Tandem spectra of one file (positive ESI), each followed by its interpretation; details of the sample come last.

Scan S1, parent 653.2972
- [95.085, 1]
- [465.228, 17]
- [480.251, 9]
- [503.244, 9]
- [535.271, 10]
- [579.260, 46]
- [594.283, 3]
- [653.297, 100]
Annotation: Ion C37H41N4O7+, likely [M+H]+ of C37H40N4O7; structure open. Class: Tetrapyrroles and derivatives. Confidence 0.94. RT = 18.7 min.
Peak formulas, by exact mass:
- 480.251 C32H34NO3+
- 653.297 precursor
Candidates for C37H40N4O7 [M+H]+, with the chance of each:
- C=Cc1c(C)c2cc3nc(c4c5nc(cc6[nH]c(cc1[nH]2)c(C)c6CC)C(C)=C5C(=O)OC4(OC)C(=O)OC)C(CCC(=O)OC)C3C: 30%
- C=Cc1c2[nH]c(c1C)C=C1N=C(C(=C(O)C(=O)OC)C3=NC(=CC4=NC(=C2)C(C)=C4CC)C(C)=C3C(=O)OC)C(CCC(=O)OC)C1C: 24%
- CCC1=C(C=O)c2cc3[nH]c(cc4nc(c5c6[nH]c(cc1n2)c(C)c6C(=O)C5(OC)C(=O)OC)C(CCC(=O)OC)C4C)c(C)c3CC (in silico): 3%
- something else: 43%

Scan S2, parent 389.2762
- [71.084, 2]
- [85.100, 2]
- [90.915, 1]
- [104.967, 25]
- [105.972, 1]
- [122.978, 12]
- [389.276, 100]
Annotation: Unknown. RT = 19.0 min

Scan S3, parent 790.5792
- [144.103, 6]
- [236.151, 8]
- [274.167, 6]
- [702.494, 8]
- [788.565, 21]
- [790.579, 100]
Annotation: No confident match or formula. RT = 19.5 min

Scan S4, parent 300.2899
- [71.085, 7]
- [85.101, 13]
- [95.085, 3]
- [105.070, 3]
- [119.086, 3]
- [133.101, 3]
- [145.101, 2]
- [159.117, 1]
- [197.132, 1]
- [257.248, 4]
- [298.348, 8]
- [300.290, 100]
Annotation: The ion is C18H38NO2+. Confidence 0.98. RT = 18.6 min.
Peak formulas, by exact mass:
- 71.085 C5H11+
- 85.101 C6H13+
- 95.085 C7H11+
- 105.070 C8H9+
- 119.086 C9H11+
- 257.248 C16H33O2+
- 300.290 precursor

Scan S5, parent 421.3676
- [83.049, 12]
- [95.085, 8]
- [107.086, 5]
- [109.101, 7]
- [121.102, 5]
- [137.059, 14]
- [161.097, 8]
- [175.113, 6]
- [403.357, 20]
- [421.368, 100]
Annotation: The ion is C27H49O3+. Confidence 0.99. RT = 18.5 min.
Peak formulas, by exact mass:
- 83.049 C5H7O+
- 95.085 C7H11+
- 107.086 C8H11+
- 109.101 C8H13+
- 137.059 C8H9O2+
- 403.357 C27H47O2+
- 421.368 precursor

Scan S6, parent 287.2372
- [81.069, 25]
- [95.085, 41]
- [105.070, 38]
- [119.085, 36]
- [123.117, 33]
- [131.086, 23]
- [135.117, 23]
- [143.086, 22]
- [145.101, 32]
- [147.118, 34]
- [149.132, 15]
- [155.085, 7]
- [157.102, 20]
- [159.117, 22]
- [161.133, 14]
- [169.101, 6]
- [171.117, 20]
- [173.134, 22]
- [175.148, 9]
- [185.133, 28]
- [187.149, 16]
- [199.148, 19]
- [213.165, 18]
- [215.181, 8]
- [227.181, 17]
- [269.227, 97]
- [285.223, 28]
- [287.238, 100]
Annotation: Not annotated. RT = 18.4 min

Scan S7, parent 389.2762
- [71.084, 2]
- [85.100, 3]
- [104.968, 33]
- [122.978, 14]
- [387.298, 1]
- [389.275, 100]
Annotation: No confident match or formula. RT = 19.2 min

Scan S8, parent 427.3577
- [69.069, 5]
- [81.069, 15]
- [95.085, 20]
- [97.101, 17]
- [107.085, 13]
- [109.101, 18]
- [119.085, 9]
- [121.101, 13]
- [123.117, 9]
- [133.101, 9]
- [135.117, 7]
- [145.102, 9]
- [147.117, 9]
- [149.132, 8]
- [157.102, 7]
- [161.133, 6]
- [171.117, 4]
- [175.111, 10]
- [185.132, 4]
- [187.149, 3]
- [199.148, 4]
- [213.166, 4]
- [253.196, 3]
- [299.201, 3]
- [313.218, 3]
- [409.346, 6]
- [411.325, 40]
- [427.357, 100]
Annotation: The ion is C29H47O2+. Class: Steroids and steroid derivatives. Confidence 1.00. RT = 18.3 min.
Peak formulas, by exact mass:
- 81.069 C6H9+
- 95.085 C7H11+
- 97.101 C7H13+
- 107.085 C8H11+
- 109.101 C8H13+
- 119.085 C9H11+
- 123.117 C9H15+
- 149.132 C11H17+
- 175.111 C12H15O+
- 199.148 C15H19+
- 299.201 C20H27O2+
- 409.346 C29H45O+
- 411.325 C28H43O2+
- 427.357 precursor

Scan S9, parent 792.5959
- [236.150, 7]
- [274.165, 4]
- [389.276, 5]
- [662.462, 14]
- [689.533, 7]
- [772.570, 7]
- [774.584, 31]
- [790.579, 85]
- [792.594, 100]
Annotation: Unassigned. RT = 19.7 min

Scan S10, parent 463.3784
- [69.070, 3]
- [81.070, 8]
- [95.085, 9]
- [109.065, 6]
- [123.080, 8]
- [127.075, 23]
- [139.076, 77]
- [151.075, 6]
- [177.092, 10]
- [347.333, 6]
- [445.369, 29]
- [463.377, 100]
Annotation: The ion is C29H51O4+. Confidence 0.98. RT = 19.2 min.
Peak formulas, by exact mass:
- 69.070 C5H9+
- 81.070 C6H9+
- 95.085 C7H11+
- 109.065 C7H9O+
- 123.080 C8H11O+
- 127.075 C7H11O2+
- 139.076 C8H11O2+
- 151.075 C9H11O2+
- 463.377 precursor
Candidates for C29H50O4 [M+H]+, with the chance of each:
- CC1=C(C)C(=O)C2(CCC(C)(O)CCCC(C)CCCC(C)CCCC(C)C)OC2(C)C1=O: 13%
- Alpha-Tocospiro A, CC(=O)C1(O)C(C)=C(C)C(=O)C12CCC(C)(CCCC(C)CCCC(C)CCCC(C)C)O2: 13%
- CC1=C(CCC(C)(O)CCCC(C)CCCC(C)CCCC(C)C)C(=O)C2(C)OC2(C)C1=O: 10%
- CC1=C2CCC(C)(CCCC(C)CCCC(C)CCCC(C)C)OC23OC3(C)C(C)(O)C1=O: 8%
- CC1=C(C)C(=O)C2(C)OC(C)(CCCC(C)CCCC(C)CCCC(C)C)CCC2(O)C1=O: 7%
- something else: 49%

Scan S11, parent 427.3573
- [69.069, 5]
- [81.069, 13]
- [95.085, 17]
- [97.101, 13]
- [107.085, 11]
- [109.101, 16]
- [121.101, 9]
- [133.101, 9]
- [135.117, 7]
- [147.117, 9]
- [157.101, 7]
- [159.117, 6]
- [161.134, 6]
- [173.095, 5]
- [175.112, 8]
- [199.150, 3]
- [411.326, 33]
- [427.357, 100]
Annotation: The ion is C29H47O2+. Class: Steroids and steroid derivatives. Confidence 1.00. RT = 18.3 min.
Peak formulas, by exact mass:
- 69.069 C5H9+
- 81.069 C6H9+
- 95.085 C7H11+
- 97.101 C7H13+
- 107.085 C8H11+
- 109.101 C8H13+
- 173.095 C12H13O+
- 175.112 C12H15O+
- 411.326 C28H43O2+
- 427.357 precursor

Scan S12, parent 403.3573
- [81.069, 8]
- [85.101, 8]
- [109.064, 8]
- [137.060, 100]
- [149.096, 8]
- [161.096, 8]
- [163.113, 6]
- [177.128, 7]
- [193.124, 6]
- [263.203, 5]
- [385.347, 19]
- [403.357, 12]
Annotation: The ion is C27H47O2+. Class: Prenol lipids. Confidence 1.00. RT = 18.6 min.
Peak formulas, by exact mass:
- 81.069 C6H9+
- 85.101 C6H13+
- 109.064 C7H9O+
- 137.060 C8H9O2+
- 149.096 C10H13O+
- 161.096 C11H13O+
- 177.128 C12H17O+
- 385.347 C27H45O+
- 403.357 precursor

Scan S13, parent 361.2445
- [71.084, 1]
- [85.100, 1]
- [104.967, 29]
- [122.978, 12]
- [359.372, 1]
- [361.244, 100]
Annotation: Not annotated. RT = 18.3 min

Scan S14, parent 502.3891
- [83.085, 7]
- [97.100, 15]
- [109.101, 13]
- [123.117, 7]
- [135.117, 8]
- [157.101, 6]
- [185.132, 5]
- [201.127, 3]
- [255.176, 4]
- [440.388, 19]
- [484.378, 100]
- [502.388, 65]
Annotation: The ion is C31H52NO4+. Confidence 0.96. RT = 19.0 min.
Peak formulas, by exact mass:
- 83.085 C6H11+
- 97.100 C7H13+
- 109.101 C8H13+
- 123.117 C9H15+
- 440.388 C30H50NO+
- 484.378 C31H50NO3+
- 502.388 precursor

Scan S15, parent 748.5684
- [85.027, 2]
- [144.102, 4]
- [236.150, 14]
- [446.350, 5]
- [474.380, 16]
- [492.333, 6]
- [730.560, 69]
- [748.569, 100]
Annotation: Unknown. RT = 19.5 min

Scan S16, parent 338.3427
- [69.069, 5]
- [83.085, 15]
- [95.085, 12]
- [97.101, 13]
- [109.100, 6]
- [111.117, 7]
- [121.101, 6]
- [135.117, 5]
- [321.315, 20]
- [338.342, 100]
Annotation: The ion is C22H44NO+. Class: Fatty Acyls. Confidence 1.00. RT = 19.2 min.
Peak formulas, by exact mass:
- 69.069 C5H9+
- 83.085 C6H11+
- 95.085 C7H11+
- 97.101 C7H13+
- 109.100 C8H13+
- 111.117 C8H15+
- 321.315 C22H41O+
- 338.342 precursor

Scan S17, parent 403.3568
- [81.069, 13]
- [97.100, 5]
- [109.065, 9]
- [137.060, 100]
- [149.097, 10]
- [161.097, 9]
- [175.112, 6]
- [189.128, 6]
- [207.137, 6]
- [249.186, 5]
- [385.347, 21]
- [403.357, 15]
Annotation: The ion is C27H47O2+. Class: Prenol lipids. Confidence 1.00. RT = 18.6 min.
Peak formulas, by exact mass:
- 81.069 C6H9+
- 97.100 C7H13+
- 109.065 C7H9O+
- 137.060 C8H9O2+
- 175.112 C12H15O+
- 207.137 C13H19O2+
- 385.347 C27H45O+
- 403.357 precursor

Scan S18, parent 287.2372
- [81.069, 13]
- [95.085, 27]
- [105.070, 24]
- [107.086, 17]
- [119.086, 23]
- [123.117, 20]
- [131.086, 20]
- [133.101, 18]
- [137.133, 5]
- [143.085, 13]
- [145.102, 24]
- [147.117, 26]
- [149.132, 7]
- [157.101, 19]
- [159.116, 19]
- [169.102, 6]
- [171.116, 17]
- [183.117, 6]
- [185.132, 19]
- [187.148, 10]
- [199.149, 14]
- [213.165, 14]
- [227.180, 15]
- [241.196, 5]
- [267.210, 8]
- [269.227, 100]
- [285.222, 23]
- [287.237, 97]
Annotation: The ion is C20H31O+. Confidence 1.00. RT = 18.6 min.
Peak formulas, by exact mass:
- 81.069 C6H9+
- 95.085 C7H11+
- 105.070 C8H9+
- 107.086 C8H11+
- 119.086 C9H11+
- 123.117 C9H15+
- 137.133 C10H17+
- 143.085 C11H11+
- 149.132 C11H17+
- 187.148 C14H19+
- 199.149 C15H19+
- 269.227 C20H29+
- 287.237 precursor

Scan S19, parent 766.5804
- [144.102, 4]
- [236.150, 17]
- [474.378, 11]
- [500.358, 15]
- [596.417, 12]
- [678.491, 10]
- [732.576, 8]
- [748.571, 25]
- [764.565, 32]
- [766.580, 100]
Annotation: No annotation. RT = 19.7 min

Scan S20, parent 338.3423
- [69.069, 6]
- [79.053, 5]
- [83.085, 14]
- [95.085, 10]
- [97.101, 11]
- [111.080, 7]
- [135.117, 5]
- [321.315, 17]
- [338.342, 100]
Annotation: The ion is C22H44NO+. Class: Fatty Acyls. Confidence 1.00. RT = 19.2 min.
Peak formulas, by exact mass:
- 69.069 C5H9+
- 79.053 C6H7+
- 83.085 C6H11+
- 95.085 C7H11+
- 97.101 C7H13+
- 111.080 C7H11O+
- 321.315 C22H41O+
- 338.342 precursor

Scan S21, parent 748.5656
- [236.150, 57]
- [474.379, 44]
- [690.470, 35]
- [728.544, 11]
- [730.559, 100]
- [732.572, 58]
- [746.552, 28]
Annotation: No annotation. RT = 19.4 min

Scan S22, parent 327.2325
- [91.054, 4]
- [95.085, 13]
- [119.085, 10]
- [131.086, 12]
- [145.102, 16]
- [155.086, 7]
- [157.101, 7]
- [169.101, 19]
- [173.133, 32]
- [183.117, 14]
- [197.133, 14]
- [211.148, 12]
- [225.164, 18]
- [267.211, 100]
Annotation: The ion is C22H31O2+. Confidence 1.00. RT = 18.5 min.
Peak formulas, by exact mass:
- 91.054 C7H7+
- 95.085 C7H11+
- 119.085 C9H11+
- 155.086 C12H11+
- 225.164 C17H21+
- 267.211 C20H27+

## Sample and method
Source: Dictyota pulchella
Instrument: impact II
Preparation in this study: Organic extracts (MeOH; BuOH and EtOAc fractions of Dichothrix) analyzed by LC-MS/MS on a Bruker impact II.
Project: Sea Urchin Feeding studies
Tags: cyanobacteria, algae, sea urchin, molassamide, dictyol B
